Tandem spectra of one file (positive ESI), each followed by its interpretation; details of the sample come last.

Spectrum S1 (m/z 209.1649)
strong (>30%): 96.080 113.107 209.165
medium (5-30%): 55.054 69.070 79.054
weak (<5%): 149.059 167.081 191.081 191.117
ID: Composition C12H21N2O+; not identified further. (p = 0.99). tR 143 s.
Peak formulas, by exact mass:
  55.054 = C4H7+
  69.070 = C5H9+
  79.054 = C6H7+
  96.080 = C6H10N+
  113.107 = C6H13N2+ loss of C6H8O
  209.165 = C12H21N2O+ precursor

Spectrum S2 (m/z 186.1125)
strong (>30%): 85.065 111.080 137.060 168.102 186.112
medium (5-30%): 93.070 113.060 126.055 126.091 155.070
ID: Composition C9H16NO3+; not identified further. (p = 1.00). tR 144 s.
Peak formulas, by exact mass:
  85.065 = C5H9O+
  93.070 = C7H9+ loss of C2H7NO3
  111.080 = C7H11O+ loss of C2H5NO2
  113.060 = C6H9O2+ loss of C3H7NO
  126.055 = C6H8NO2+ loss of C3H8O
  126.091 = C7H12NO+ loss of C2H4O2
  137.060 = C8H9O2+ loss of CH7NO
  155.070 = C8H11O3+ loss of CH5N
  168.102 = C9H14NO2+ loss of H2O
  186.112 = C9H16NO3+ precursor

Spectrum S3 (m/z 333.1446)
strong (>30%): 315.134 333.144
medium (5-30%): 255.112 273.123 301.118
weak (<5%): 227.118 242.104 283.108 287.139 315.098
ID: Likely formula C17H20N2O5 ([M+H]+, ion C17H21N2O5+). (p = 0.85). tR 144 s.
Peak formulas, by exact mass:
  227.118 = C14H15N2O+
  242.104 = C14H14N2O2+•
  255.112 = C15H15N2O2+ loss of C2H6O3
  273.123 = C15H17N2O3+ loss of C2H4O2
  283.108 = C16H15N2O3+ loss of CH6O2
  287.139 = C16H19N2O3+ loss of CH2O2
  301.118 = C16H17N2O4+ loss of CH4O
  315.134 = C17H19N2O4+ loss of H2O
  333.144 = C17H21N2O5+ precursor

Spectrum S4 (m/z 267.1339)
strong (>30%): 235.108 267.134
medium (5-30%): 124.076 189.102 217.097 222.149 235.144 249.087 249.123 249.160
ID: Composition C13H19N2O4+; not identified further. (p = 0.92). tR 146 s.
Peak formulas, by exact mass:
  124.076 = C7H10NO+
  189.102 = C11H13N2O+ loss of C2H6O3
  217.097 = C12H13N2O2+ loss of CH6O2
  235.108 = C12H15N2O3+ loss of CH4O
  249.123 = C13H17N2O3+ loss of H2O
  267.134 = C13H19N2O4+ precursor

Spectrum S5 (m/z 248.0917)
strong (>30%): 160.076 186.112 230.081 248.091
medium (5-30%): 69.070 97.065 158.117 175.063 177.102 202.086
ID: Composition C13H14NO4+; not identified further. (p = 1.00). tR 146 s.
Peak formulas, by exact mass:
  69.070 = C5H9+
  97.065 = C6H9O+
  160.076 = C10H10NO+ loss of C3H4O3
  175.063 = C10H9NO2+•
  202.086 = C12H12NO2+ loss of CH2O2
  230.081 = C13H12NO3+ loss of H2O
  248.091 = C13H14NO4+ precursor

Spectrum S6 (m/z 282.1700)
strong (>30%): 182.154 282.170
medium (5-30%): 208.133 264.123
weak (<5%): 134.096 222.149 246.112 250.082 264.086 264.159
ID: Composition C15H24NO4+; not identified further. (p = 1.00). tR 146 s.
Peak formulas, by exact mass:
  134.096 = C9H12N+
  182.154 = C11H20NO+
  208.133 = C12H18NO2+ loss of C3H6O2
  222.149 = C13H20NO2+ loss of C2H4O2
  264.159 = C15H22NO3+ loss of H2O
  282.170 = C15H24NO4+ precursor

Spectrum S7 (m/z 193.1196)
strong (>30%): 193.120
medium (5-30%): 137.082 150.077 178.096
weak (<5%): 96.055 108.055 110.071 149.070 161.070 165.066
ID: Likely formula C8H12N6 ([M+H]+, ion C8H13N6+). (p = 0.99). tR 147 s.
Peak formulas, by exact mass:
  96.055 = C4H6N3+ loss of C4H7N3
  108.055 = C5H6N3+ loss of C3H7N3
  110.071 = C5H8N3+ loss of C3H5N3
  137.082 = C6H9N4+ loss of C2H4N2
  149.070 = C6H7N5+•
  150.077 = C6H8N5+ loss of C2H5N
  178.096 = C7H10N6+•
  193.120 = C8H13N6+ precursor

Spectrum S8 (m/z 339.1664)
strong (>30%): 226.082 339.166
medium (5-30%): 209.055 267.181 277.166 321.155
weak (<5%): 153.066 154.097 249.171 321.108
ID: Tentative composition C15H23N4O5+. (p = 0.81). tR 147 s.
Peak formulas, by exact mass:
  153.066 = C7H9N2O2+
  154.097 = C7H12N3O+
  209.055 = C9H9N2O4+
  226.082 = C9H12N3O4+
  249.171 = C13H21N4O+ loss of C2H2O4
  267.181 = C13H23N4O2+ loss of C2O3
  277.166 = C14H21N4O2+ loss of CH2O3
  321.155 = C15H21N4O4+ loss of H2O
  339.166 = C15H23N4O5+ precursor

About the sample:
MS platform: Orbitrap Fusion Lumos
Study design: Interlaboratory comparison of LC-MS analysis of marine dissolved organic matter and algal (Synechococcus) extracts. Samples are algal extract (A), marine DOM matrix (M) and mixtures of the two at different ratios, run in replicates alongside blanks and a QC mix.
Sample: method: positive mode, MS2, Orbitrap Fusion Lumos; material: marine dissolved organic matter
Study: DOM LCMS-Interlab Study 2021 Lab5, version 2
